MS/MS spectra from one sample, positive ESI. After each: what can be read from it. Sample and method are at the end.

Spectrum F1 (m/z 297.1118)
• 297.1117 — 999 (C18H17O4+ precursor)
• 123.0442 — 732 (C7H7O2+)
• 279.1016 — 596 (C18H15O3+ (H2O lost))
• 187.0753 — 424 (C12H11O2+)
• 149.0600 — 367 (C9H9O2+)
• 232.9286 — 231
• 161.0601 — 172 (C10H9O2+)
• 250.9390 — 161
• 145.0646 — 148 (C10H9O+)
• 209.0960 — 82 (C15H13O+ (C3H4O3 lost))
• 251.1071 — 80 (C17H15O2+ (CH2O2 lost))
• 255.1015 — 80 (C16H15O3+ (C2H2O lost))
• 237.0923 — 72 (C16H13O2+ (C2H4O2 lost))
• 261.0911 — 42 (C18H13O2+ (2 H2O lost))
• 227.1083 — 41
• 280.1039 — 38
• 84.9600 — 34
• 279.1324 — 32
• 159.0808 — 32 (C11H11O+)
• 204.9327 — 29
• 176.9387 — 28
• 147.0444 — 25
• 124.0488 — 24
• 158.9273 — 23
• 223.1496 — 23
-> Ion formula C18H17O4+; adduct and structure open. Estimated probability 1.00. Retention time: 2.7 min.

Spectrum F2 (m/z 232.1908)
• 232.1911 — 999 (C12H26NO3+ precursor)
• 72.0812 — 575 (C4H10N+)
• 112.0758 — 394 (C6H10NO+)
• 214.1804 — 371 (C12H24NO2+ (H2O lost))
• 101.0597 — 179 (C5H9O2+)
• 196.1701 — 175 (C12H22NO+ (2 H2O lost))
• 84.0809 — 172 (C5H10N+)
• 55.0548 — 146 (C4H7+)
• 114.1278 — 127 (C7H16N+)
• 86.0963 — 122 (C5H12N+)
• 130.0864 — 112 (C6H12NO2+)
• 100.0758 — 84 (C5H10NO+)
• 187.1486 — 75
• 73.0845 — 41
• 83.0493 — 35 (C5H7O+)
• 145.1010 — 35
• 107.0861 — 34 (C8H11+)
• 176.9381 — 33
• 84.9600 — 32
• 187.1126 — 31
• 88.0755 — 24 (C4H10NO+)
• 93.0699 — 23
• 132.1028 — 23
• 204.9343 — 20
• 91.0541 — 20
• 86.0604 — 18
• 95.0860 — 18
• 69.0341 — 18
-> Likely formula C12H25NO3 ([M+H]+, ion C12H26NO3+). Estimated probability 0.98. Retention time: 2.7 min.

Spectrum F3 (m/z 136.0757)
• 136.0758 — 999 (C8H10NO+ precursor)
• 91.0542 — 164 (C7H7+ (CH3NO lost))
• 93.0700 — 102 (C7H9+ (HNCO lost))
• 126.0552 — 70
• 53.0391 — 64 (C4H5+ (C4H5NO lost))
• 108.0808 — 59 (C7H10N+ (CO lost))
• 81.0702 — 37 (C6H9+ (C2HNO lost))
• 79.0546 — 19 (C6H7+ (C2H3NO lost))
• 95.0493 — 19 (C6H7O+ (C2H3N lost))
• 67.0547 — 15 (C5H7+ (C3H3NO lost))
• 107.0861 — 11
• 55.0183 — 11 (C3H3O+ (C5H7N lost))
• 70.9422 — 10
• 80.0499 — 10 (C5H6N+ (C3H4O lost))
-> Ion formula C8H10NO+; adduct and structure open. Estimated probability 1.00. Retention time: 2.8 min.

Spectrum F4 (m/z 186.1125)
• 126.0914 — 999 (C7H12NO+ (C2H4O2 lost))
• 186.1126 — 299 (C9H16NO3+ precursor)
• 83.0857 — 113 (C6H11+)
• 127.0948 — 43
• 55.0548 — 39
-> Ion formula C9H16NO3+; adduct and structure open. Estimated probability 0.99. Retention time: 2.7 min.

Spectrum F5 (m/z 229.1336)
• 229.1338 — 999 (C14H17N2O+ precursor)
• 161.0962 — 181 (C11H13O+ (C3H4N2 lost))
• 69.0451 — 113 (C3H5N2+)
• 133.0649 — 16 (C9H9O+ (C5H8N2 lost))
• 107.0492 — 13 (C7H7O+)
• 70.0655 — 7
-> Likely formula C14H16N2O ([M+H]+, ion C14H17N2O+). Estimated probability 0.96. Retention time: 2.7 min.

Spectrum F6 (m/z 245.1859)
• 72.0811 — 999 (C4H10N+)
• 146.1176 — 679 (C7H16NO2+ (C5H9NO lost))
• 86.0965 — 426 (C5H12N+)
• 227.1415 — 51
• 209.1284 — 42
• 245.1866 — 35 (C12H25N2O3+ precursor)
• 73.0844 — 34
• 86.0602 — 33
-> Likely formula C12H24N2O3 ([M+H]+, ion C12H25N2O3+). Class: Carboxylic acids and derivatives. Estimated probability 0.99. Retention time: 2.7 min.

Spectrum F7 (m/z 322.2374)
• 322.2379 — 999 (C19H32NO3+ precursor)
• 91.0543 — 518 (C7H7+)
• 164.0709 — 258 (C9H10NO2+)
• 230.1758 — 195 (C12H24NO3+ (C7H8 lost))
• 182.0812 — 179 (C9H12NO3+)
• 124.0758 — 139 (C7H10NO+)
• 58.0657 — 60 (C3H8N+)
• 214.1795 — 48 (C12H24NO2+)
• 91.9128 — 36
• 93.0703 — 32 (C7H9+)
-> Likely formula C19H32NO3 ([M]+, ion C19H32NO3+). Estimated probability 0.74. Retention time: 2.8 min.
Chance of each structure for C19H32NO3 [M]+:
C[N+](C)(CCCCCCCCC(O)C(=O)O)Cc1ccccc1 (in silico): 0.20
other: 0.80

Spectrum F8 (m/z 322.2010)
• 322.2012 — 999 (C18H28NO4+ precursor)
• 91.0545 — 538 (C7H7+)
• 204.1387 — 233 (C13H18NO+)
• 222.1497 — 223 (C13H20NO2+)
• 101.0596 — 111 (C5H9O2+)
• 230.1756 — 80 (C12H24NO3+ (C6H4O lost))
• 55.0549 — 72 (C4H7+)
• 164.0711 — 67 (C9H10NO2+)
• 83.0494 — 62 (C5H7O+)
• 180.1025 — 60 (C10H14NO2+)
• 299.9604 — 58
• 181.0697 — 49
• 83.0855 — 46 (C6H11+)
• 64.0960 — 45
-> Ion formula C18H28NO4+; adduct and structure open. Estimated probability 0.99. Retention time: 2.8 min.

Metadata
Source: Rattus norvegicus
Acquired on: Q Exactive
Preparation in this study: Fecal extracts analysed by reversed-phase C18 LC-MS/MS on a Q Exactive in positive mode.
Material: feces
Setting: chronic disruption of rhythms
Treatment: control diet
Dataset: ONR Primary - Rat - fecal
Tags: ONR, Stool, metabolomics, sleep, GNPS
Accession: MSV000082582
